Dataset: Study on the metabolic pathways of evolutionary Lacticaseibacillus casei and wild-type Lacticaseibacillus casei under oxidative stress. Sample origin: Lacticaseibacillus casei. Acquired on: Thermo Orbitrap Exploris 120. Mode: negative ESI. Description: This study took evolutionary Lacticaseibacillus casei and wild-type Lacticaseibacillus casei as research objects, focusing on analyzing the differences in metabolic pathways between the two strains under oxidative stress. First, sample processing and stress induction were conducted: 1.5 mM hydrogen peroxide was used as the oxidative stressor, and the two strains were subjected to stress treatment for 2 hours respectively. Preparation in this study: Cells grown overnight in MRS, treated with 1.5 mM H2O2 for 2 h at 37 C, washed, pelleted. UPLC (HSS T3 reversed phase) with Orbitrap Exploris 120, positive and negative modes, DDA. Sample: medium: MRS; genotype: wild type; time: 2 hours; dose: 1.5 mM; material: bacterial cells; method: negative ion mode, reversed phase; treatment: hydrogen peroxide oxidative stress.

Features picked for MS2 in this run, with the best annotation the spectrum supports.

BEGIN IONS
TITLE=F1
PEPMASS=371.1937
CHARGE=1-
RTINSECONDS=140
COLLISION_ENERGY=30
74.0245 8 C2H4NO2-
114.0554 5 C5H8NO2-
127.0881 5 C6H11N2O-
155.0824 15 C7H11N2O2-
171.0778 46 C7H11N2O3-
172.1090 6 C7H14N3O2- (loss of C9H13NO4)
173.0934 5 C7H13N2O3- (loss of C9H14N2O3)
252.1357 6 C12H18N3O3- (loss of C4H9NO3)
283.1788 12 C15H25NO4-•
327.1677 100 C14H23N4O5- (loss of C2H4O)
371.1931 9 precursor
END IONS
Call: C16H27N4O6-; most likely C16H28N4O6 as [M-H]-. No structure assigned.
Chance of each structure for C16H28N4O6 [M-H]-: 19% CC(C)C(N)C(=O)NC(C(=O)N1CCCC1C(=O)NCC(=O)O)C(C)O (in silico); 81% other

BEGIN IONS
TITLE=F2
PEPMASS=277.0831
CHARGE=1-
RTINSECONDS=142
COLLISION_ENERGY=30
70.0298 26 C3H4NO-
96.9695 4
109.0408 3
119.0504 2
126.0436 26 C5H6N2O2-•
127.0513 66 C5H7N2O2- (loss of C8H6O3)
139.0515 3
162.0562 100 C9H8NO2- (loss of C4H5NO3)
171.0411 18 C6H7N2O4- (loss of C7H6O)
188.0727 3
190.0876 5 C11H12NO2- (loss of C2HNO3)
233.0933 76 C12H13N2O3- (loss of CO2)
277.0831 95 precursor
END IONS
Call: C13H13N2O5-; most likely C13H14N2O5 as [M-H]-. No structure assigned. Class: Carboxylic acids and derivatives.
Chance of each structure for C13H14N2O5 [M-H]-: 14% O=C(O)CC1NC(=O)C(Cc2ccc(O)cc2)NC1=O (in silico); 86% other

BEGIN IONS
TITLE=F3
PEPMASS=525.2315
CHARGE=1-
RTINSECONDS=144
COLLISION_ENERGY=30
103.0602 3
126.0196 8 C5H4NO3-
127.0514 19 C5H7N2O2-
171.0775 24 C7H11N2O3-
181.0618 33 C8H9N2O3-
198.0882 25 C8H12N3O3-
224.1039 7 C10H14N3O3-
226.1889 3
309.1192 8 C12H21O9-
327.1334 5
358.8007 3
481.2055 100 C20H29N6O8- (loss of C2H4O)
481.2923 5
525.2293 18 precursor
END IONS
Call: C22H33N6O9-; most likely C22H34N6O9 as [M-H]-. No structure assigned. Class: Polypeptides.
Chance of each structure for C22H34N6O9 [M-H]-: 14% CC(NC(=O)C1CCC(=O)N1)C(=O)NC(CCC(N)=O)C(=O)N1CCCC1C(=O)NC(C(=O)O)C(C)O (in silico); 86% other

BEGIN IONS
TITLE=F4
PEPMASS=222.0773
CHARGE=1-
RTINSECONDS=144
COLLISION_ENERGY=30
74.0248 100 C2H4NO2- (loss of C9H8O2)
86.0247 29 C3H4NO2- (loss of C8H8O2)
86.9723 3
91.0555 12 C7H7- (loss of C4H5NO4)
129.0192 4
132.0818 15 C9H10N- (loss of C2H2O4)
147.0453 84 C9H7O2- (loss of C2H5NO2)
147.9022 4
149.0609 13 C9H9O2- (loss of C2H3NO2)
160.0777 7 C10H10NO- (loss of CH2O3)
164.0721 5 C9H10NO2- (loss of C2H2O2)
176.0727 9 C10H10NO2- (loss of CH2O2)
178.0876 50 C10H12NO2- (loss of CO2)
210.0515 3
222.0775 100 precursor
END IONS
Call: The ion is C11H12NO4-. Class: Carboxylic acids and derivatives.

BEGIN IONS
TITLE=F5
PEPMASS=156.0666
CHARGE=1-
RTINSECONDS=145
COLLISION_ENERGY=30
41.9985 2 CNO- (loss of C6H10O2)
66.0621 1
82.0660 2 C5H8N- (loss of C2H2O3)
89.0243 2 C3H5O3- (loss of C4H5N)
128.0348 1 C5H6NO3- (loss of C2H4)
156.0667 100 precursor
END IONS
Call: C7H10NO3-; most likely C7H11NO3 as [M-H]-. No structure assigned.
Chance of each structure for C7H11NO3 [M-H]-: 6% 4-(2-methylpropyl)-1,3-oxazolidine-2,5-dione, CC(C)CC1NC(=O)OC1=O; 6% Ethadione, CCN1C(=O)OC(C)(C)C1=O; 88% other

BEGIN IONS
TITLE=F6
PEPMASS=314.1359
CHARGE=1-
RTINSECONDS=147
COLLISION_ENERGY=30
74.0247 57 C2H4NO2-
82.0302 5 C4H4NO-
86.0248 6 C3H4NO2-
104.0355 42 C3H6NO3-
111.0200 25 C4H3N2O2-
127.0511 28 C5H7N2O2- (loss of C8H13NO4)
127.8699 29
139.0887 5
141.0672 8 C6H9N2O2- (loss of C7H11NO4)
145.0622 5 C5H9N2O3- (loss of C8H11NO3)
164.8358 6
165.1024 5
166.0874 7 C9H12NO2- (loss of C4H8N2O4)
181.0610 4 C8H9N2O3- (loss of C5H11NO3)
209.0934 59 C10H13N2O3- (loss of C3H7NO3)
211.0016 6
222.1256 12 C11H16N3O2- (loss of C2H4O4)
227.1043 14 C10H15N2O4- (loss of C3H5NO2)
240.1356 39 C11H18N3O3- (loss of C2H2O3)
252.1351 75 C12H18N3O3- (loss of CH2O3)
270.1468 16 C12H20N3O4- (loss of CO2)
271.1790 6
277.0056 15
278.0046 10
279.0027 16
284.1251 100 C12H18N3O5- (loss of CH2O)
284.1624 8
314.1371 28 precursor
END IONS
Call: The ion is C13H20N3O6-. Class: Polypeptides. Possibly formed in the source.

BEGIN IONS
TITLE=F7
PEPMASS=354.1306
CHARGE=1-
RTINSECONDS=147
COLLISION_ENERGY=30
102.0560 24 C4H8NO2-
127.0514 8 C5H7N2O2-
128.0353 100 C5H6NO3-
146.0458 20 C5H8NO4-
171.0779 3
181.0985 8 C9H13N2O2- (loss of C6H7NO5)
199.1110 4
207.0775 8 C10H11N2O3- (loss of C5H9NO4)
225.0876 25 C10H13N2O4- (loss of C5H7NO3)
267.1873 2
310.1420 13
313.7104 3
354.1331 13 precursor
END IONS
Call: The ion is C15H20N3O7-.

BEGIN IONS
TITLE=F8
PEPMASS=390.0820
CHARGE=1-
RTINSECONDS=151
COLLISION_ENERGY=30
125.0010 6 C2H6O4P-
133.0157 3
150.0421 100 C5H4N5O-
239.0327 14 C7H12O7P- (loss of C5H5N5O)
390.0817 7 precursor
END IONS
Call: C12H17N5O8P-; most likely C12H18N5O8P as [M-H]-. No structure assigned.
Chance of each structure for C12H18N5O8P [M-H]-: 15% CCOP(=O)(O)OC1C(CO)OC(n2cnc3c(=O)[nH]c(N)nc32)C1O; 85% other

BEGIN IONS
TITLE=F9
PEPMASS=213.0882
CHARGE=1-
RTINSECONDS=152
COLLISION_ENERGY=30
97.0409 5 C4H5N2O- (loss of C5H8O3)
114.0562 2
124.0769 3
125.8734 23
126.0441 9
140.8968 2
151.0889 2
152.0716 3
169.0983 100 C8H13N2O2- (loss of CO2)
213.0883 41 precursor
END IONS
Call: C9H13N2O4-; most likely C9H14N2O4 as [M-H]-. No structure assigned.
Chance of each structure for C9H14N2O4 [M-H]-: 36% Cairomycin A, CC(C)C1NC(=O)C(CC(=O)O)NC1=O; 4% 3-(5-ethyl-3,6-dioxopiperazin-2-yl)propanoic acid, CCC1NC(=O)C(CCC(=O)O)NC1=O; 3% CC1NC(=O)C(CCCC(=O)O)NC1=O (in silico); 57% other

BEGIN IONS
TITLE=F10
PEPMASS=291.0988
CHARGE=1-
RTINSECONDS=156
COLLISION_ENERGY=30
71.0138 6 C3H3O2-
71.0521 2
98.0613 4 C5H8NO- (loss of C9H7NO4)
113.0355 8 C4H5N2O2- (loss of C10H10O3)
119.0499 11 C8H7O- (loss of C6H8N2O4)
125.0356 25 C5H5N2O2- (loss of C9H10O3)
127.0522 2 C5H7N2O2- (loss of C9H8O3)
140.0593 3
141.0668 20 C6H9N2O2- (loss of C8H6O3)
153.0669 3 C7H9N2O2- (loss of C7H6O3)
162.0555 3 C9H8NO2- (loss of C5H7NO3)
162.8392 3
167.0466 9 C7H7N2O3- (loss of C7H8O2)
185.0568 43 C7H9N2O4- (loss of C7H6O)
197.0572 5 C8H9N2O4- (loss of C6H6O)
203.1187 3 C12H15N2O- (loss of C2O4)
204.1031 3 C12H14NO2- (loss of C2HNO3)
219.0779 17 C11H11N2O3- (loss of C3H4O2)
226.9500 4
231.0775 9 C12H11N2O3- (loss of C2H4O2)
247.1095 18 C13H15N2O3- (loss of CO2)
291.0988 100 precursor
END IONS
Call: The ion is C14H15N2O5-.

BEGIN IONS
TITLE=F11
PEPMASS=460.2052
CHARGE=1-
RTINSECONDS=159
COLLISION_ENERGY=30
128.0353 100 C5H6NO3-
141.8944 14
146.0461 21 C5H8NO4-
184.0710 13
185.0576 28 C7H9N2O4-
199.0722 12 C8H11N2O4-
223.1095 14 C11H15N2O3-
248.8856 13
274.1393 29
280.1280 17
301.1499 19 C11H25O9- (loss of C7H5N5)
324.1205 97 C14H18N3O6- (loss of C4H12N2O3)
331.1618 90 C13H23N4O6- (loss of C5H7NO3)
335.9042 14
354.1297 36 C15H20N3O7- (loss of C3H10N2O2)
412.1935 13
430.2099 19
460.2067 60 precursor
END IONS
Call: The ion is C18H30N5O9-. Class: Polypeptides.

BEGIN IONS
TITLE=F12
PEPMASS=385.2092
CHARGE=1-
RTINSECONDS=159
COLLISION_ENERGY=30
55.0540 4
88.0405 9 C3H6NO2-
114.0568 5 C5H8NO2-
160.8426 6
185.0932 100 C8H13N2O3-
187.0103 4
341.1829 50 C15H25N4O5- (loss of C2H4O)
360.4066 4
385.2095 27 precursor
END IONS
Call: C17H29N4O6-; most likely C17H30N4O6 as [M-H]-. No structure assigned.
Chance of each structure for C17H30N4O6 [M-H]-: 14% CC(NC(=O)C1CCCN1C(=O)C(NC(=O)C(N)C(C)C)C(C)O)C(=O)O (in silico); 5% CC(NC(=O)C1CCCN1C(=O)C(NC(=O)C(N)C(C)O)C(C)C)C(=O)O (in silico); 81% other
